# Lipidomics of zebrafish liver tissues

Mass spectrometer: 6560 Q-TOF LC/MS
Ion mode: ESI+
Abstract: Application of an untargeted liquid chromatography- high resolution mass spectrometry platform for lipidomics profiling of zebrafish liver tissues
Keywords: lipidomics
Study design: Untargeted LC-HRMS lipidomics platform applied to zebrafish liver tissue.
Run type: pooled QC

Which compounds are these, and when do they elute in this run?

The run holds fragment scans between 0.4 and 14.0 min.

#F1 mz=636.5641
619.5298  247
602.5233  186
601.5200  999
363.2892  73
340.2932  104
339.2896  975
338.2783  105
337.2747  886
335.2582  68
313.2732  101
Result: diacylglycerol; DG 18:1_18:2; C39H70O5; [M+NH4]+. Chain lengths come from the fragments; sn-positions and double-bond positions are open. Retention time: 411 s.
Peaks:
313.2732 C19H37O3+
335.2582 C21H35O3+
337.2747 C21H37O3+
339.2896 C21H39O3+
363.2892 C23H39O3+
601.5200 C39H69O4+ (loss of H2O + NH3)
619.5298 C39H71O5+ (loss of NH3)

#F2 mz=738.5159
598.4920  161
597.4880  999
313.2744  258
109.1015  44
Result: PE 36:5, C41H72NO8P, [M+H]+; phosphatidylethanolamine by its class-specific fragments. Retention time: 366 s.
Peaks:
109.1015 C8H13+
313.2744 C19H37O3+
597.4880 C39H65O4+ (loss of C2H8NO4P)

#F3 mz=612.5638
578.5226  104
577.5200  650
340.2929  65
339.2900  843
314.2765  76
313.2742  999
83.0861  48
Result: Fragments are those of a diacylglycerol. Mass fits DG 16:0_18:1, C37H70O5, as [M+NH4]+. Double-bond positions are not determined. Retention time: 420 s.
Peaks:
83.0861 C6H11+
313.2742 C19H37O3+
339.2900 C21H39O3+
577.5200 C37H69O4+ (loss of H2O + NH3)

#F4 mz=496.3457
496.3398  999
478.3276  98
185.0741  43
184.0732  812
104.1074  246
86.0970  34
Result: lysophosphatidylcholine; LPC 16:0; C24H50NO7P; [M+H]+. Retention time: 213 s.
Peaks:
86.0970 C5H12N+
104.1074 C5H14NO+
184.0732 C5H15NO4P+
478.3276 C24H49NO6P+ (loss of H2O)
496.3398 precursor

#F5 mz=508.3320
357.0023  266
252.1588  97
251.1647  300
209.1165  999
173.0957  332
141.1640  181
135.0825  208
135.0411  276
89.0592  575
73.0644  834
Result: Likely formula C28H42O7 ([M+NH4]+, ion C28H46NO7+). Likely class: Benzene and substituted derivatives. Retention time: 738 s.
Peaks:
73.0644 C4H9O+
141.1640 C10H21+
173.0957 C12H13O+
209.1165 C12H17O3+
251.1647 C15H23O3+
252.1588 C14H22NO3+
Structure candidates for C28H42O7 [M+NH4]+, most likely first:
COCC(C)OCC(O)COc1ccc(C(C)(C)c2ccc(OCC(O)COC(C)C)cc2)cc1 (in silico), p=0.16
something else, p=0.84

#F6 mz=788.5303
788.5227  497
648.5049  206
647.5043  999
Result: Fragments are those of a phosphatidylethanolamine. Mass fits PE 40:8, C45H74NO8P, as [M+H]+. Retention time: 364 s.
Peaks:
647.5043 C43H67O4+ (loss of C2H8NO4P)
788.5227 precursor

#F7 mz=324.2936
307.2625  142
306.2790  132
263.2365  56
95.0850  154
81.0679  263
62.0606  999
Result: NAE 18:2, C20H37NO2, [M+H]+; N-acylethanolamine by its class-specific fragments. The chain is known only by its carbons and double bonds. Retention time: 224 s.
Peaks:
62.0606 C2H8NO+
95.0850 C7H11+
263.2365 C18H31O+ (loss of C2H7NO)
306.2790 C20H36NO+ (loss of H2O)
307.2625 C20H35O2+ (loss of NH3)

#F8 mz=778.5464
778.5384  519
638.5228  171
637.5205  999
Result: Fragments are those of a phosphatidylethanolamine. Mass fits PE 39:6, C44H76NO8P, as [M+H]+. Only the total of carbons and double bonds is known. Retention time: 384 s.
Peaks:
637.5205 C42H69O4+ (loss of C2H8NO4P)
778.5384 precursor

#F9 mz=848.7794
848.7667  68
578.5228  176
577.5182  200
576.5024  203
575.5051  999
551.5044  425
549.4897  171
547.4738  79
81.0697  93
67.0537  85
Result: Lipid: TG 50:2 (C53H98O6, [M+NH4]+). Only the total of carbons and double bonds is known. Retention time: 479 s.
Peaks:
67.0537 C5H7+
81.0697 C6H9+
547.4738 C35H63O4+
549.4897 C35H65O4+
551.5044 C35H67O4+
575.5051 C37H67O4+
577.5182 C37H69O4+
848.7667 precursor

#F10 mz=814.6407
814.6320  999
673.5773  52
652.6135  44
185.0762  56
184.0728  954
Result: Level 3: PC 38:2 | C46H88NO8P | [M+H]+. Retention time: 416 s.
Peaks:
184.0728 C5H15NO4P+
673.5773 C43H77O5+ (loss of C3H12NO3P)
814.6320 precursor

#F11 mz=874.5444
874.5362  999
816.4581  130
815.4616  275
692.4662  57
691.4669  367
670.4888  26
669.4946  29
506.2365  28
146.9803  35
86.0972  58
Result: [M+Na]+ of PC 42:11, C50H78NO8P. Retention time: 339 s.
Peaks:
86.0972 C5H12N+
669.4946 C40H71NaO4P+
815.4616 C47H69NaO8P+ (loss of C3H9N)
816.4581 C46H68NNaO8P+ (loss of C4H10)
874.5362 precursor

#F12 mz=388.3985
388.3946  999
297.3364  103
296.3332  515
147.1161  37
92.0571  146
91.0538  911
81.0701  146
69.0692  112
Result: [M]+ of C27H50N: N-Benzyldimethylstearyl ammonium, CCCCCCCCCCCCCCCCCC[N+](C)(C)Cc1ccccc1, or an isomer much like it. Likely class: Benzene and substituted derivatives. Retention time: 190 s.
Peaks:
69.0692 C5H9+
81.0701 C6H9+
91.0538 C7H7+
147.1161 C11H15+
388.3946 precursor
Structure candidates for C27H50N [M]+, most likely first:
N-Benzyldimethylstearyl ammonium, CCCCCCCCCCCCCCCCCC[N+](C)(C)Cc1ccccc1, p=0.94
something else, p=0.06

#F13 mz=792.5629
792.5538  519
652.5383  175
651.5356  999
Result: phosphatidylethanolamine; PE 40:6; C45H78NO8P; [M+H]+. Sum composition; the individual chains are not resolved. Retention time: 391 s.
Peaks:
651.5356 C43H71O4+ (loss of C2H8NO4P)
792.5538 precursor

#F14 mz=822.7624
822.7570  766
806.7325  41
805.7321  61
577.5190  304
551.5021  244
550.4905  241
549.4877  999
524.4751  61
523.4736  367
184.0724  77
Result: Lipid: TG 48:1 (C51H96O6, [M+NH4]+). Sum composition; the individual chains are not resolved. Retention time: 476 s.
Peaks:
523.4736 C33H63O4+
549.4877 C35H65O4+
551.5021 C35H67O4+
577.5190 C37H69O4+
805.7321 C51H97O6+ (loss of NH3)
822.7570 precursor

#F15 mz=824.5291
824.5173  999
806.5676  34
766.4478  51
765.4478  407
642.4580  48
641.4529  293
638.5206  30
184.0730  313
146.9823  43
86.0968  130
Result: Likely formula C46H76NO8P ([M+Na]+, ion C46H76NNaO8P+). Likely class: Glycerophospholipids. Retention time: 334 s.
Peaks:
86.0968 C5H12N+
146.9823 C2H5NaO4P+
765.4478 C43H67NaO8P+ (loss of C3H9N)
824.5173 precursor

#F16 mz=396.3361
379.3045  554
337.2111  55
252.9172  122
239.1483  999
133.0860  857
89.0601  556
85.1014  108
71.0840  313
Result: Likely formula C20H42O6 ([M+NH4]+, ion C20H46NO6+). Likely class: Organooxygen compounds. Retention time: 507 s.
Peaks:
85.1014 C6H13+
89.0601 C4H9O2+
133.0860 C6H13O3+
239.1483 C10H23O6+ (loss of C10H23N)
379.3045 C20H43O6+ (loss of NH3)
Structure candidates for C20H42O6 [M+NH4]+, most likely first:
2-[2-[2-[2-(2-decoxyethoxy)ethoxy]ethoxy]ethoxy]ethanol, CCCCCCCCCCOCCOCCOCCOCCOCCO, p=0.55
CCCCC(C)CCCCOCCOCCOCCOCCOCCO, p=0.06
CCCCCC(CCC)COCCOCCOCCOCCOCCO, p=0.04
something else, p=0.35

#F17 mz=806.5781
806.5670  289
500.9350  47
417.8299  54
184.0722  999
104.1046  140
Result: Lipid: PC 38:6 (C46H80NO8P, [M+H]+). Sum composition; the individual chains are not resolved. Retention time: 517 s.
Peaks:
184.0722 C5H15NO4P+
806.5670 precursor

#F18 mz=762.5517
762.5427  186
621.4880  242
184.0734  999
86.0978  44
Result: Lipid: PC O-36:7 (C44H76NO7P, [M+H]+). Retention time: 352 s.
Peaks:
184.0734 C5H15NO4P+
762.5427 precursor

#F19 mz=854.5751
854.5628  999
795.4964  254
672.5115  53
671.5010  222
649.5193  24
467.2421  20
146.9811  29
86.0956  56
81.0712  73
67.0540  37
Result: Likely formula C48H82NO8P ([M+Na]+, ion C48H82NNaO8P+). Likely class: Glycerophospholipids. Retention time: 373 s.
Peaks:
67.0540 C5H7+
86.0956 C5H12N+
146.9811 C2H5NaO4P+
795.4964 C45H73NaO8P+ (loss of C3H9N)
854.5628 precursor

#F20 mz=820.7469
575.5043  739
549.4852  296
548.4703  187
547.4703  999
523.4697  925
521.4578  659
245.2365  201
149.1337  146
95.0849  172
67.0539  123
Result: triacylglycerol; TG 48:2; C51H94O6; [M+NH4]+. Retention time: 471 s.
Peaks:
67.0539 C5H7+
95.0849 C7H11+
521.4578 C33H61O4+
523.4697 C33H63O4+
547.4703 C35H63O4+
548.4703 C34H62NO4+
549.4852 C35H65O4+
575.5043 C37H67O4+

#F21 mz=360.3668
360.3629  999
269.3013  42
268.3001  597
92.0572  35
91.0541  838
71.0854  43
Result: [M]+ of C25H46N: Cetalkonium, CCCCCCCCCCCCCCCC[N+](C)(C)Cc1ccccc1, or an isomer much like it. Likely class: Benzene and substituted derivatives. Retention time: 225 s.
Peaks:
71.0854 C5H11+
91.0541 C7H7+
268.3001 C18H38N+ (loss of C7H8)
360.3629 precursor
Structure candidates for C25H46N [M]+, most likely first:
Cetalkonium, CCCCCCCCCCCCCCCC[N+](C)(C)Cc1ccccc1, p=0.96
something else, p=0.04

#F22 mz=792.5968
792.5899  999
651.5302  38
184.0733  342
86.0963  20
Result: Lipid: PC O-38:6 (C46H82NO7P, [M+H]+). Retention time: 381 s.
Peaks:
86.0963 C5H12N+
184.0733 C5H15NO4P+
792.5899 precursor

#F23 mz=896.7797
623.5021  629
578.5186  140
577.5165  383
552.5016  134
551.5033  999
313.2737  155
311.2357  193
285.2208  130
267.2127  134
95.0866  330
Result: [M+NH4]+ of TG 54:6, C57H98O6 (rule-based lipid annotation). Sum composition; the individual chains are not resolved. Retention time: 472 s.
Peaks:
285.2208 C20H29O+
311.2357 C22H31O+
313.2737 C19H37O3+
551.5033 C35H67O4+
552.5016 C34H66NO4+
577.5165 C37H69O4+
623.5021 C41H67O4+

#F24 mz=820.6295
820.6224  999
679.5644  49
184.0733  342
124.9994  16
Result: Level 3: PC O-40:6 | C48H86NO7P | [M+H]+. Retention time: 398 s.
Peaks:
124.9994 C2H6O4P+
184.0733 C5H15NO4P+
820.6224 precursor

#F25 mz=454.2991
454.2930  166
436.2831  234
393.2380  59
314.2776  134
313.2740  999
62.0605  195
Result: Level 3: LPE 16:0 | C21H44NO7P | [M+H]+. Retention time: 220 s.
Peaks:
62.0605 C2H8NO+
313.2740 C19H37O3+ (loss of C2H8NO4P)
393.2380 C19H38O6P+ (loss of C2H7NO)
436.2831 C21H43NO6P+ (loss of H2O)
454.2930 precursor

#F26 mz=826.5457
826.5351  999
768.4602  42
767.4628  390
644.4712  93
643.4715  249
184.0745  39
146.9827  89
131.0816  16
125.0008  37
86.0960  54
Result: Likely formula C46H78NO8P ([M+Na]+, ion C46H78NNaO8P+). Likely class: Glycerophospholipids. Retention time: 351 s.
Peaks:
86.0960 C5H12N+
146.9827 C2H5NaO4P+
184.0745 C12H10NO+
767.4628 C43H69NaO8P+ (loss of C3H9N)
768.4602 C42H68NNaO8P+ (loss of C4H10)
826.5351 precursor

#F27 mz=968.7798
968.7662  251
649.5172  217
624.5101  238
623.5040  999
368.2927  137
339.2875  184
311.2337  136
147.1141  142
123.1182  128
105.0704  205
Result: Level 3: TG 60:12 | C63H98O6 | [M+NH4]+. Retention time: 461 s.
Peaks:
105.0704 C8H9+
339.2875 C21H39O3+
368.2927 C25H38NO+
623.5040 C41H67O4+
649.5172 C43H69O4+
968.7662 precursor
